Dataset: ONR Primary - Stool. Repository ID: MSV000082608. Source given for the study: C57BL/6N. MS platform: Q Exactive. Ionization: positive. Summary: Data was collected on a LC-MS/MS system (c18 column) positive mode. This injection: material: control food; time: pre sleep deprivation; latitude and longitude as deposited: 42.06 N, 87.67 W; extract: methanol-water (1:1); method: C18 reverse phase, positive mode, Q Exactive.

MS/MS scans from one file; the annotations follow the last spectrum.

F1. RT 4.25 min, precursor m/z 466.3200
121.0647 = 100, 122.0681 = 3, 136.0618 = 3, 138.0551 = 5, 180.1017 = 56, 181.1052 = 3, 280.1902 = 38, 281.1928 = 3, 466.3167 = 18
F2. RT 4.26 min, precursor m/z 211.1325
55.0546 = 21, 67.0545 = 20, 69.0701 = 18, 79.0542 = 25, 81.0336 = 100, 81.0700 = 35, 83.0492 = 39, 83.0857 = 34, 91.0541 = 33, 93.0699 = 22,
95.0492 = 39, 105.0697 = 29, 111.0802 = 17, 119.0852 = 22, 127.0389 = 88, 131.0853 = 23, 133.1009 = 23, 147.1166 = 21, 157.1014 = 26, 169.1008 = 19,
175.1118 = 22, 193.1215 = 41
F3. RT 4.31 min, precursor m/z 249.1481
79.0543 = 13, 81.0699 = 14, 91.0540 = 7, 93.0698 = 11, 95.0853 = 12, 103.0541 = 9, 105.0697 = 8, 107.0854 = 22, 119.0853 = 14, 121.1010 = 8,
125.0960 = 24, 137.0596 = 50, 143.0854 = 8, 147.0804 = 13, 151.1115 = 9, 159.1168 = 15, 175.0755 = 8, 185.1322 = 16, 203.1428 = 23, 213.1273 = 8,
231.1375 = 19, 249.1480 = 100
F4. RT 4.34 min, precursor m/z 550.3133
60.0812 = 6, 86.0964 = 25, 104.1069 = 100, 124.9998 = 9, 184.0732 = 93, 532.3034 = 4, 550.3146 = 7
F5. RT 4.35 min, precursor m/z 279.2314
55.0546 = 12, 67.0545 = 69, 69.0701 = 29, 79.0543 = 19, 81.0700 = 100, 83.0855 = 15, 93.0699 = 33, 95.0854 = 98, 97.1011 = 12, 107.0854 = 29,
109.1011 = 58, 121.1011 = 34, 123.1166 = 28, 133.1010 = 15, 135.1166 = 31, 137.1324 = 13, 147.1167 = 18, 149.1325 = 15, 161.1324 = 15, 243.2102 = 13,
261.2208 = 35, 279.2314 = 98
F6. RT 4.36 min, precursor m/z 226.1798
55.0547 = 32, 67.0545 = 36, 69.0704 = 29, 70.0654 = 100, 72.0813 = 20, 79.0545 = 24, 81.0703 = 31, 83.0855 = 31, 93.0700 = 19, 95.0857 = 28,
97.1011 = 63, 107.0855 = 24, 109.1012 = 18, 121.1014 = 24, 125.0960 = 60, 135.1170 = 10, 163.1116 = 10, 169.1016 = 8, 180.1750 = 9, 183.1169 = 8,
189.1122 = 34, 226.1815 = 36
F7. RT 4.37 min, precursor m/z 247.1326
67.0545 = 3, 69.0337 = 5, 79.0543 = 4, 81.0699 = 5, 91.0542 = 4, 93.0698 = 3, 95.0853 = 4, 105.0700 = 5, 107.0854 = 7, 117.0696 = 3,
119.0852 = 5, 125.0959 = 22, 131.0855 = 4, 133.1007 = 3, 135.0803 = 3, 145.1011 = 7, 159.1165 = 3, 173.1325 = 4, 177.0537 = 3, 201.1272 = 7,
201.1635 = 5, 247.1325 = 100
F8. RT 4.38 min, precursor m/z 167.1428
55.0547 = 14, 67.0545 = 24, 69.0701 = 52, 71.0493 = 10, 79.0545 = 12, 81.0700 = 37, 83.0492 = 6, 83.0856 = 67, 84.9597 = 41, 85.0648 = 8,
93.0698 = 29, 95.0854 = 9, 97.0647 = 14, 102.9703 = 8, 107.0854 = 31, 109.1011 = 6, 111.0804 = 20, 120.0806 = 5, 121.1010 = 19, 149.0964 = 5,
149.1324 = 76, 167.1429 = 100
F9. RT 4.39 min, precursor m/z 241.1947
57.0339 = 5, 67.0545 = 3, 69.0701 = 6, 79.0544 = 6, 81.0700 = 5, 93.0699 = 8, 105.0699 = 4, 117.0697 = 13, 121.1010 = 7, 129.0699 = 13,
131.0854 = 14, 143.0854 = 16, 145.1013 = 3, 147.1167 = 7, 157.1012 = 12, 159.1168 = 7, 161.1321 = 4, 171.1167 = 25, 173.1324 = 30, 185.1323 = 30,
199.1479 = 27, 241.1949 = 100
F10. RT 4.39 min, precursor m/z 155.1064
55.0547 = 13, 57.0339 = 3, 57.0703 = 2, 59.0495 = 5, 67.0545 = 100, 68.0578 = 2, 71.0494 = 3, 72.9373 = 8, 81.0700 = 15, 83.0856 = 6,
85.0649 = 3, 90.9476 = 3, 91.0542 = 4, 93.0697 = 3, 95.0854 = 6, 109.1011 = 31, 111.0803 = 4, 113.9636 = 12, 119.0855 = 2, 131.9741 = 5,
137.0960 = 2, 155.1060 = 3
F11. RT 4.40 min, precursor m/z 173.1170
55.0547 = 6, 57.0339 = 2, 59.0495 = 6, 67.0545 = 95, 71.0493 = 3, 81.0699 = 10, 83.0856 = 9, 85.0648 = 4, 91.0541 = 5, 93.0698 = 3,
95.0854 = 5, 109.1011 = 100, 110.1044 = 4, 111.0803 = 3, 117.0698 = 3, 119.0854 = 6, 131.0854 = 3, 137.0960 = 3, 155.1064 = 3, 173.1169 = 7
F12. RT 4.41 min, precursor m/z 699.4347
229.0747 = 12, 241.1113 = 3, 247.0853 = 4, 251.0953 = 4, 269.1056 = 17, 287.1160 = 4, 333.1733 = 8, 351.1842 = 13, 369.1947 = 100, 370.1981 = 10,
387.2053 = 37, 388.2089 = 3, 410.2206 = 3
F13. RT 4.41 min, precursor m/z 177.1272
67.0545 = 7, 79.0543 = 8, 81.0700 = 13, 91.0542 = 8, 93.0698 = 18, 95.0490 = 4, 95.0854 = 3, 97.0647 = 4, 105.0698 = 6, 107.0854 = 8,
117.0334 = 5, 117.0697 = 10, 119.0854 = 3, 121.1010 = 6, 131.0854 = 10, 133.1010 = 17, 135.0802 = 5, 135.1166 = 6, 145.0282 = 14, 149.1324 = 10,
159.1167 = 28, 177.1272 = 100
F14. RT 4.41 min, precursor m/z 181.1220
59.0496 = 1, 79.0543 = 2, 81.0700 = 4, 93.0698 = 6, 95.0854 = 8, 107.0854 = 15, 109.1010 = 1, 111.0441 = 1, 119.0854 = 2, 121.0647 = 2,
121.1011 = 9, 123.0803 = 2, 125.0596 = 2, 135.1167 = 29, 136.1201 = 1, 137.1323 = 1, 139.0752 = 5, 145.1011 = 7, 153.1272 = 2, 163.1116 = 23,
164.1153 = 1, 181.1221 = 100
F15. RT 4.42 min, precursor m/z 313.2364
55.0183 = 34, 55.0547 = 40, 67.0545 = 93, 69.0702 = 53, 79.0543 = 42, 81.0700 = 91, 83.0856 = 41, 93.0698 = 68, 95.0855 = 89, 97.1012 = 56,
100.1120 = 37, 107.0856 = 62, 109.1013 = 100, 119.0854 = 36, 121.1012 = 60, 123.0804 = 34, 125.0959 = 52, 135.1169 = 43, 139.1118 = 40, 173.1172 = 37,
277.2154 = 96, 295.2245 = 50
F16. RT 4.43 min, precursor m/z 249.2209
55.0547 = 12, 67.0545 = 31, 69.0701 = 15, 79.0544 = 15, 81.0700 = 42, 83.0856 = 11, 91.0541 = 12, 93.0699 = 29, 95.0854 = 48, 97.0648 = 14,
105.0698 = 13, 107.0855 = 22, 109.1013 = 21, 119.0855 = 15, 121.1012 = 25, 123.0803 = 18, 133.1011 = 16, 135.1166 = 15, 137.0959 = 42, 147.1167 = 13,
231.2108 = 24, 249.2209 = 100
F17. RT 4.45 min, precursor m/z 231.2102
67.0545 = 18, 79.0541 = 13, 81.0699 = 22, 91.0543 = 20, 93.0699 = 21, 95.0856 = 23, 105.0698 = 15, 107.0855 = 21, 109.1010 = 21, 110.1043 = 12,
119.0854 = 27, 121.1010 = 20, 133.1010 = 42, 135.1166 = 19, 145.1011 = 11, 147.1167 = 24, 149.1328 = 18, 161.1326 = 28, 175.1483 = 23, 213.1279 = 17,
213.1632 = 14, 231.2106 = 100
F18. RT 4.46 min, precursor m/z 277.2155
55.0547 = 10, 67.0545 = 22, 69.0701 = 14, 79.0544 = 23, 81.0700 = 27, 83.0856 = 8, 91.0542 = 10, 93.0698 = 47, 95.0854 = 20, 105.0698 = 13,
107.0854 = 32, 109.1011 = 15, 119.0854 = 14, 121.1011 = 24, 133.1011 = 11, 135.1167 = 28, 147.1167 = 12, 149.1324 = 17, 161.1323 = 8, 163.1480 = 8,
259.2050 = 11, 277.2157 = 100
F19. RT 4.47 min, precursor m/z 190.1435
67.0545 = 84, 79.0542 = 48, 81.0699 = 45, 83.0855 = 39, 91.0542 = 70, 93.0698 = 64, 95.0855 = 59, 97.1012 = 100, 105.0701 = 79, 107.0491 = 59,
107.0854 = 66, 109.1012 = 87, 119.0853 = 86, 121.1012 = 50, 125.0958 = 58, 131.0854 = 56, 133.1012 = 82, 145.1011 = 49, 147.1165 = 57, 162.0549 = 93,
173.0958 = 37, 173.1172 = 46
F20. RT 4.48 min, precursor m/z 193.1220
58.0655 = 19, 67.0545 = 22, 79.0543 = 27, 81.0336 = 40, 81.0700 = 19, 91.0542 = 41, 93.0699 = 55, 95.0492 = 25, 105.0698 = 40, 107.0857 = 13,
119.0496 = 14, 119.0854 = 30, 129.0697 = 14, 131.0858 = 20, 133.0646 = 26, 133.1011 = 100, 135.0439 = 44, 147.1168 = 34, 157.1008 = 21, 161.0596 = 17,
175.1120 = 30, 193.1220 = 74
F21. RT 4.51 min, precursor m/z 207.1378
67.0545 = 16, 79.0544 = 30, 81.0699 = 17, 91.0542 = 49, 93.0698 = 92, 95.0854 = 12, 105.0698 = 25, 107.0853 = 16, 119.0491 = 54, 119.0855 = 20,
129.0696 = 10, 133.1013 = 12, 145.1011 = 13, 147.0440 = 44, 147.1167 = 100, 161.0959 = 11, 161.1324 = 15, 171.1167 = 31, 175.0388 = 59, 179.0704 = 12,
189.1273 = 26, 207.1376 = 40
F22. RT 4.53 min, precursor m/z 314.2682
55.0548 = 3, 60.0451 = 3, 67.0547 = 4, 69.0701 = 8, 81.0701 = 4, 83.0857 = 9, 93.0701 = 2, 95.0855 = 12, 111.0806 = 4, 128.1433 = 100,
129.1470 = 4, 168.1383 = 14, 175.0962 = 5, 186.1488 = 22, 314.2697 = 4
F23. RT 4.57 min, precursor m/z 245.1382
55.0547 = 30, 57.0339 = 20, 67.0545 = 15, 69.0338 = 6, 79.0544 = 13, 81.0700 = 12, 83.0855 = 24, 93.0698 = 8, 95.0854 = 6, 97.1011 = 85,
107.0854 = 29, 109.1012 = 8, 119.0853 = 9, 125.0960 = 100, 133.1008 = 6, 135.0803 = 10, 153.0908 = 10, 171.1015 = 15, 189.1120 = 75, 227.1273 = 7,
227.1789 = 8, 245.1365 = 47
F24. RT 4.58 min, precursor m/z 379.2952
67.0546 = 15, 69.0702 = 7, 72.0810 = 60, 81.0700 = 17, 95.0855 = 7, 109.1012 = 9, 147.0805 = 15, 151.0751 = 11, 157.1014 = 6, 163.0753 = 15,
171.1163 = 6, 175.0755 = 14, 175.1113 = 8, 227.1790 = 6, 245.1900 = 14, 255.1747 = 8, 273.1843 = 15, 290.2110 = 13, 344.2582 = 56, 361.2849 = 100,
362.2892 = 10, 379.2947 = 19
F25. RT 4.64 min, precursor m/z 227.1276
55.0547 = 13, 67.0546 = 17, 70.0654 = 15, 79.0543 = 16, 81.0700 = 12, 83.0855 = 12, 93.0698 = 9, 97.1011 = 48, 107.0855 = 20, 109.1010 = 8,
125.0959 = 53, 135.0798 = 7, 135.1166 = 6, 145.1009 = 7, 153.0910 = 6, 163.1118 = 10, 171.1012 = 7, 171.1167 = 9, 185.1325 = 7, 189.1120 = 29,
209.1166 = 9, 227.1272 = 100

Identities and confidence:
F1 (466.3200): No annotation.
F2 (211.1325): The ion is C12H19O3+. (p = 1.00).
Assigned peaks: 193.1215: C12H17O2+; 175.1118: C12H15O+; 157.1014: C12H13+; 147.1166: C11H15+; 133.1009: C10H13+; 131.0853: C10H11+; 127.0389: C6H7O3+; 119.0852: C9H11+; 111.0802: C7H11O+; 105.0697: C8H9+; 95.0492: C6H7O+; 93.0699: C7H9+; 91.0541: C7H7+; 83.0857: C6H11+; 83.0492: C5H7O+; 81.0700: C6H9+; 81.0336: C5H5O+; 79.0542: C6H7+; 69.0701: C5H9+; 67.0545: C5H7+; 55.0546: C4H7+
F3 (249.1481): Ion C15H21O3+, likely [M+H]+ of C15H20O3; structure open. (p = 0.77).
Assigned peaks: 249.1480: C15H21O3+ (precursor); 231.1375: C15H19O2+; 213.1273: C15H17O+; 203.1428: C14H19O+; 185.1322: C14H17+; 175.0755: C11H11O2+; 159.1168: C12H15+; 151.1115: C10H15O+; 147.0804: C10H11O+; 143.0854: C11H11+; 137.0596: C8H9O2+; 125.0960: C8H13O+; 121.1010: C9H13+; 119.0853: C9H11+; 107.0854: C8H11+; 105.0697: C8H9+; 103.0541: C8H7+; 95.0853: C7H11+; 93.0698: C7H9+; 91.0540: C7H7+; 81.0699: C6H9+; 79.0543: C6H7+
F4 (550.3133): The ion is C26H49NO9P+. (p = 0.93).
Assigned peaks: 550.3146: C26H49NO9P+ (precursor); 532.3034: C26H47NO8P+; 184.0732: C5H15NO4P+; 124.9998: C2H6O4P+; 104.1069: C5H14NO+; 86.0964: C5H12N+; 60.0812: C3H10N+
F5 (279.2314): The ion is C18H31O2+.
Assigned peaks: 279.2314: C18H31O2+ (precursor); 261.2208: C18H29O+; 243.2102: C18H27+; 161.1324: C12H17+; 149.1325: C11H17+; 147.1167: C11H15+; 137.1324: C10H17+; 135.1166: C10H15+; 133.1010: C10H13+; 123.1166: C9H15+; 121.1011: C9H13+; 109.1011: C8H13+; 107.0854: C8H11+; 97.1011: C7H13+; 95.0854: C7H11+; 93.0699: C7H9+; 83.0855: C6H11+; 81.0700: C6H9+; 79.0543: C6H7+; 69.0701: C5H9+; 67.0545: C5H7+; 55.0546: C4H7+
F6 (226.1798): The ion is C13H24NO2+. (p = 1.00).
Assigned peaks: 226.1815: C13H24NO2+ (precursor); 180.1750: C12H22N+; 163.1116: C11H15O+; 135.1170: C10H15+; 125.0960: C8H13O+; 121.1014: C9H13+; 109.1012: C8H13+; 107.0855: C8H11+; 97.1011: C7H13+; 95.0857: C7H11+; 93.0700: C7H9+; 83.0855: C6H11+; 81.0703: C6H9+; 79.0545: C6H7+; 72.0813: C4H10N+; 70.0654: C4H8N+; 69.0704: C5H9+; 67.0545: C5H7+; 55.0547: C4H7+
F7 (247.1326): The ion is C15H19O3+.
Assigned peaks: 247.1325: C15H19O3+ (precursor); 201.1272: C14H17O+; 177.0537: C10H9O3+; 173.1325: C13H17+; 159.1165: C12H15+; 145.1011: C11H13+; 135.0803: C9H11O+; 133.1007: C10H13+; 131.0855: C10H11+; 125.0959: C8H13O+; 119.0852: C9H11+; 117.0696: C9H9+; 107.0854: C8H11+; 105.0700: C8H9+; 95.0853: C7H11+; 93.0698: C7H9+; 91.0542: C7H7+; 81.0699: C6H9+; 79.0543: C6H7+; 69.0337: C4H5O+; 67.0545: C5H7+
F8 (167.1428): The ion is C11H19O+. (p = 1.00).
Assigned peaks: 167.1429: C11H19O+ (precursor); 149.1324: C11H17+; 121.1010: C9H13+; 111.0804: C7H11O+; 109.1011: C8H13+; 107.0854: C8H11+; 97.0647: C6H9O+; 95.0854: C7H11+; 93.0698: C7H9+; 85.0648: C5H9O+; 83.0856: C6H11+; 83.0492: C5H7O+; 81.0700: C6H9+; 79.0545: C6H7+; 71.0493: C4H7O+; 69.0701: C5H9+; 67.0545: C5H7+; 55.0547: C4H7+
F9 (241.1947): The ion is C18H25+. (p = 0.99).
Assigned peaks: 241.1949: C18H25+ (precursor); 199.1479: C15H19+; 185.1323: C14H17+; 173.1324: C13H17+; 171.1167: C13H15+; 161.1321: C12H17+; 159.1168: C12H15+; 157.1012: C12H13+; 147.1167: C11H15+; 145.1013: C11H13+; 143.0854: C11H11+; 131.0854: C10H11+; 129.0699: C10H9+; 121.1010: C9H13+; 117.0697: C9H9+; 105.0699: C8H9+; 93.0699: C7H9+; 81.0700: C6H9+; 79.0544: C6H7+; 69.0701: C5H9+; 67.0545: C5H7+
F10 (155.1064): The ion is C9H15O2+.
Assigned peaks: 155.1060: C9H15O2+ (precursor); 109.1011: C8H13+; 95.0854: C7H11+; 91.0542: C7H7+; 83.0856: C6H11+; 81.0700: C6H9+; 67.0545: C5H7+; 59.0495: C3H7O+; 55.0547: C4H7+
F11 (173.1170): The ion is C9H17O3+. (p = 1.00).
Assigned peaks: 173.1169: C9H17O3+ (precursor); 119.0854: C9H11+; 109.1011: C8H13+; 95.0854: C7H11+; 91.0541: C7H7+; 83.0856: C6H11+; 81.0699: C6H9+; 67.0545: C5H7+; 59.0495: C3H7O+; 55.0547: C4H7+
F12 (699.4347): Unknown.
F13 (177.1272): The ion is C12H17O+.
Assigned peaks: 177.1272: C12H17O+ (precursor); 159.1167: C12H15+; 149.1324: C11H17+; 135.1166: C10H15+; 135.0802: C9H11O+; 133.1010: C10H13+; 131.0854: C10H11+; 121.1010: C9H13+; 119.0854: C9H11+; 117.0697: C9H9+; 107.0854: C8H11+; 105.0698: C8H9+; 97.0647: C6H9O+; 95.0854: C7H11+; 95.0490: C6H7O+; 93.0698: C7H9+; 91.0542: C7H7+; 81.0700: C6H9+; 79.0543: C6H7+; 67.0545: C5H7+
F14 (181.1220): [M+H]+ of Dihydroactinidiolide (C11H16O2); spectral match. CC1(C)CCCC2(C)OC(=O)C=C12.
Assigned peaks: 181.1221: C11H17O2+ (precursor); 163.1116: C11H15O+; 153.1272: C10H17O+; 145.1011: C11H13+; 139.0752: C8H11O2+; 137.1323: C10H17+; 135.1167: C10H15+; 125.0596: C7H9O2+; 123.0803: C8H11O+; 121.1011: C9H13+; 121.0647: C8H9O+; 119.0854: C9H11+; 111.0441: C6H7O2+; 109.1010: C8H13+; 107.0854: C8H11+; 95.0854: C7H11+; 93.0698: C7H9+; 81.0700: C6H9+; 79.0543: C6H7+; 59.0496: C3H7O+
F15 (313.2364): The ion is C18H33O4+. (p = 1.00).
Assigned peaks: 277.2154: C18H29O2+; 173.1172: C9H17O3+; 139.1118: C9H15O+; 135.1169: C10H15+; 125.0959: C8H13O+; 123.0804: C8H11O+; 121.1012: C9H13+; 119.0854: C9H11+; 109.1013: C8H13+; 107.0856: C8H11+; 97.1012: C7H13+; 95.0855: C7H11+; 93.0698: C7H9+; 83.0856: C6H11+; 81.0700: C6H9+; 79.0543: C6H7+; 69.0702: C5H9+; 67.0545: C5H7+; 55.0547: C4H7+; 55.0183: C3H3O+
F16 (249.2209): The ion is C17H29O+.
Assigned peaks: 249.2209: C17H29O+ (precursor); 231.2108: C17H27+; 147.1167: C11H15+; 137.0959: C9H13O+; 135.1166: C10H15+; 133.1011: C10H13+; 123.0803: C8H11O+; 121.1012: C9H13+; 119.0855: C9H11+; 109.1013: C8H13+; 107.0855: C8H11+; 105.0698: C8H9+; 97.0648: C6H9O+; 95.0854: C7H11+; 93.0699: C7H9+; 91.0541: C7H7+; 83.0856: C6H11+; 81.0700: C6H9+; 79.0544: C6H7+; 69.0701: C5H9+; 67.0545: C5H7+; 55.0547: C4H7+
F17 (231.2102): The ion is C17H27+. (p = 1.00).
Assigned peaks: 231.2106: C17H27+ (precursor); 175.1483: C13H19+; 161.1326: C12H17+; 149.1328: C11H17+; 147.1167: C11H15+; 145.1011: C11H13+; 135.1166: C10H15+; 133.1010: C10H13+; 121.1010: C9H13+; 119.0854: C9H11+; 109.1010: C8H13+; 107.0855: C8H11+; 105.0698: C8H9+; 95.0856: C7H11+; 93.0699: C7H9+; 91.0543: C7H7+; 81.0699: C6H9+; 79.0541: C6H7+; 67.0545: C5H7+
F18 (277.2155): The ion is C18H29O2+. (p = 1.00).
Assigned peaks: 277.2157: C18H29O2+ (precursor); 259.2050: C18H27O+; 163.1480: C12H19+; 161.1323: C12H17+; 149.1324: C11H17+; 147.1167: C11H15+; 135.1167: C10H15+; 133.1011: C10H13+; 121.1011: C9H13+; 119.0854: C9H11+; 109.1011: C8H13+; 107.0854: C8H11+; 105.0698: C8H9+; 95.0854: C7H11+; 93.0698: C7H9+; 91.0542: C7H7+; 83.0856: C6H11+; 81.0700: C6H9+; 79.0544: C6H7+; 69.0701: C5H9+; 67.0545: C5H7+; 55.0547: C4H7+
F19 (190.1435): Ion C9H20NO3+, likely [M+NH4]+ of C9H16O3; structure open.
Assigned peaks: 173.1172: C9H17O3+; 125.0958: C8H13O+; 119.0853: C9H11+; 109.1012: C8H13+; 107.0854: C8H11+; 105.0701: C8H9+; 97.1012: C7H13+; 95.0855: C7H11+; 93.0698: C7H9+; 91.0542: C7H7+; 83.0855: C6H11+; 81.0699: C6H9+; 79.0542: C6H7+; 67.0545: C5H7+
F20 (193.1220): The ion is C12H17O2+. (p = 1.00).
Assigned peaks: 193.1220: C12H17O2+ (precursor); 175.1120: C12H15O+; 157.1008: C12H13+; 147.1168: C11H15+; 135.0439: C8H7O2+; 133.1011: C10H13+; 133.0646: C9H9O+; 131.0858: C10H11+; 129.0697: C10H9+; 119.0854: C9H11+; 119.0496: C8H7O+; 107.0857: C8H11+; 105.0698: C8H9+; 95.0492: C6H7O+; 93.0699: C7H9+; 91.0542: C7H7+; 81.0700: C6H9+; 81.0336: C5H5O+; 79.0543: C6H7+; 67.0545: C5H7+
F21 (207.1378): The ion is C13H19O2+. (p = 1.00).
Assigned peaks: 207.1376: C13H19O2+ (precursor); 189.1273: C13H17O+; 171.1167: C13H15+; 161.1324: C12H17+; 161.0959: C11H13O+; 147.1167: C11H15+; 145.1011: C11H13+; 133.1013: C10H13+; 129.0696: C10H9+; 119.0855: C9H11+; 119.0491: C8H7O+; 107.0853: C8H11+; 105.0698: C8H9+; 95.0854: C7H11+; 93.0698: C7H9+; 91.0542: C7H7+; 81.0699: C6H9+; 79.0544: C6H7+; 67.0545: C5H7+
F22 (314.2682): The ion is C18H36NO3+. (p = 0.99).
Assigned peaks: 314.2697: C18H36NO3+ (precursor); 186.1488: C10H20NO2+; 168.1383: C10H18NO+; 128.1433: C8H18N+; 95.0855: C7H11+; 83.0857: C6H11+; 69.0701: C5H9+
F23 (245.1382): Level 3: related to the [M+H]+ ion of Diethyl 2-methyl-3-oxosuccinate, CCOC(=O)C(=O)C(C)C(=O)OCC, with +C3H6 (+42.0470 Da). That gives C12H20O5 ([M+H]+). The formula is firmer than the structure.
Assigned peaks: 245.1365: C12H21O5+ (precursor); 189.1120: C9H17O4+; 171.1015: C9H15O3+; 153.0908: C9H13O2+; 135.0803: C9H11O+; 125.0960: C8H13O+; 109.1012: C8H13+; 107.0854: C8H11+; 97.1011: C7H13+; 93.0698: C7H9+; 83.0855: C6H11+; 81.0700: C6H9+; 79.0544: C6H7+; 69.0338: C4H5O+; 67.0545: C5H7+; 57.0339: C3H5O+; 55.0547: C4H7+
F24 (379.2952): Ion C22H39N2O3+, likely [M+H]+ of C22H38N2O3; structure open.
Assigned peaks: 379.2947: C22H39N2O3+ (precursor); 361.2849: C22H37N2O2+; 344.2582: C22H34NO2+; 290.2110: C18H28NO2+; 245.1900: C17H25O+; 175.1113: C12H15O+; 175.0755: C11H11O2+; 171.1163: C13H15+; 163.0753: C10H11O2+; 157.1014: C12H13+; 151.0751: C9H11O2+; 147.0805: C10H11O+; 109.1012: C8H13+; 95.0855: C7H11+; 81.0700: C6H9+; 72.0810: C4H10N+; 69.0702: C5H9+; 67.0546: C5H7+
F25 (227.1276): Formula only (level 4): ion C12H19O4+; adduct uncertain.
Assigned peaks: 227.1272: C12H19O4+ (precursor); 209.1166: C12H17O3+; 189.1120: C9H17O4+; 171.1012: C9H15O3+; 163.1118: C11H15O+; 153.0910: C9H13O2+; 145.1009: C11H13+; 135.1166: C10H15+; 135.0798: C9H11O+; 125.0959: C8H13O+; 109.1010: C8H13+; 107.0855: C8H11+; 97.1011: C7H13+; 93.0698: C7H9+; 83.0855: C6H11+; 81.0700: C6H9+; 79.0543: C6H7+; 67.0546: C5H7+; 55.0547: C4H7+
